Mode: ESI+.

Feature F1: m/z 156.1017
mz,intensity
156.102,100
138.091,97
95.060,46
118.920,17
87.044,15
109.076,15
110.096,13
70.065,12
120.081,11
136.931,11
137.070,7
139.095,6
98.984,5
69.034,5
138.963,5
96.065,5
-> C8H14NO2+; most likely C8H13NO2 as [M+H]+. No structure assigned. RT 0.3 min.
Peak formulas, by exact mass: 69.034 C4H5O+ (loss of C4H9NO); 70.065 C4H8N+ (loss of C4H6O2); 87.044 C4H7O2+ (loss of C4H7N); 110.096 C7H12N+ (loss of CH2O2); 120.081 C8H10N+ (loss of 2 H2O); 138.091 C8H12NO+ (loss of H2O); 156.102 C8H14NO2+ precursor
Possible structures for C8H13NO2 [M+H]+ (probability): 0.32 Laburninic acid, O=C(O)C1CCN2CCCC12; 0.68 other

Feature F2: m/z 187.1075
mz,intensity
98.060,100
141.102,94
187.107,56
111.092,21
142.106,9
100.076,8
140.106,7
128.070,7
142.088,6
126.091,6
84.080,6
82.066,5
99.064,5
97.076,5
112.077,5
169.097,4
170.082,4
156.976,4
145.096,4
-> Composition C8H15N2O3+; not identified further. RT 0.3 min.
Peak formulas, by exact mass: 82.066 C5H8N+; 84.080 C5H10N+; 97.076 C5H9N2+ (loss of C3H6O3); 98.060 C5H8NO+ (loss of C3H7NO2); 100.076 C5H10NO+ (loss of C3H5NO2); 111.092 C6H11N2+ (loss of C2H4O3); 112.077 C6H10NO+ (loss of C2H5NO2); 126.091 C7H12NO+ (loss of CH3NO2); 128.070 C6H10NO2+ (loss of C2H5NO); 141.102 C7H13N2O+ (loss of CH2O2); 142.088 C7H12NO2+ (loss of CH3NO); 145.096 C6H13N2O2+ (loss of C2H2O); 169.097 C8H13N2O2+ (loss of H2O); 170.082 C8H12NO3+ (loss of NH3); 187.107 C8H15N2O3+ precursor

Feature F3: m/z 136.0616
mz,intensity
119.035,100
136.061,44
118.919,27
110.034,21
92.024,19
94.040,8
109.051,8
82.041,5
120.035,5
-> Formula C5H5N5, ion [M+H]+. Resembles Adenine (Nc1ncnc2[nH]cnc12) but not peak for peak; possibly an isomer. Class: Imidazopyrimidines. RT 0.3 min.
Peak formulas, by exact mass: 82.041 C3H4N3+ (loss of C2H2N2); 92.024 C4H2N3+ (loss of CH4N2); 94.040 C4H4N3+ (loss of CH2N2); 109.051 C4H5N4+ (loss of HCN); 119.035 C5H3N4+ (loss of NH3); 136.061 C5H6N5+ precursor

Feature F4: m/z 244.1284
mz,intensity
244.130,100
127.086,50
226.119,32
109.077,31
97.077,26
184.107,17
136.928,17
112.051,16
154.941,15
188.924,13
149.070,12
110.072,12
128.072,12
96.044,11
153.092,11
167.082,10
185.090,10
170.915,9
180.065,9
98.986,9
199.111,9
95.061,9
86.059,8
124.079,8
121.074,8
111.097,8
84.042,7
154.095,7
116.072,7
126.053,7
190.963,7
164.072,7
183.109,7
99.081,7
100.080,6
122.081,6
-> Ion C10H18N3O4+; neutral C10H17N3O4, RDBE 4; structure open. RT 0.3 min.
Peak formulas, by exact mass: 86.059 C4H8NO+; 95.061 C5H7N2+; 96.044 C5H6NO+; 97.077 C5H9N2+; 109.077 C6H9N2+; 110.072 C5H8N3+; 112.051 C4H6N3O+; 116.072 C5H10NO2+; 122.081 C4H12NO3+; 127.086 C6H11N2O+; 128.072 C6H10NO2+; 149.070 C8H9N2O+ (loss of C2H9NO3); 153.092 C9H13O2+ (loss of CH5N3O2); 164.072 C9H10NO2+ (loss of CH8N2O2); 167.082 C8H11N2O2+ (loss of C2H7NO2); 180.065 C9H10NO3+ (loss of CH8N2O); 184.107 C8H14N3O2+ (loss of C2H4O2); 226.119 C10H16N3O3+ (loss of H2O); 244.130 C10H18N3O4+ precursor

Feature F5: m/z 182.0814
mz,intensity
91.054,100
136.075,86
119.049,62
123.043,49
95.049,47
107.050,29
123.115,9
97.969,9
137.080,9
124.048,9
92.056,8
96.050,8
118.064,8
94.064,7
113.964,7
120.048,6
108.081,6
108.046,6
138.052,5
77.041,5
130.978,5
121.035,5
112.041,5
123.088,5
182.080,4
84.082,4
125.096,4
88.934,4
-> Tentative: Tyrosine (C9H11NO3, [M+H]+), NC(Cc1ccc(O)cc1)C(=O)O, or a close isomer. RT 0.4 min.
Peak formulas, by exact mass: 91.054 C7H7+ (loss of C2H5NO3); 95.049 C6H7O+ (loss of C3H5NO2); 107.050 C7H7O+ (loss of C2H5NO2); 119.049 C8H7O+ (loss of CH5NO2); 136.075 C8H10NO+ (loss of CH2O2); 182.080 C9H12NO3+ precursor

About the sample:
Source: Ceratotherium simum simum
MS platform: maXis
Study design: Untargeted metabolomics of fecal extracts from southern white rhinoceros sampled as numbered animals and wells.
Preparation in this study: Fecal extracts from a standard methanol extraction; C18 reversed-phase UHPLC with positive-mode LC-MS/MS on a Bruker maXis Impact.
Method: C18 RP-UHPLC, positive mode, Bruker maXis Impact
Extract: methanol
Material: feces
Project: SD Zoo - TheWilds - Maxis
MassIVE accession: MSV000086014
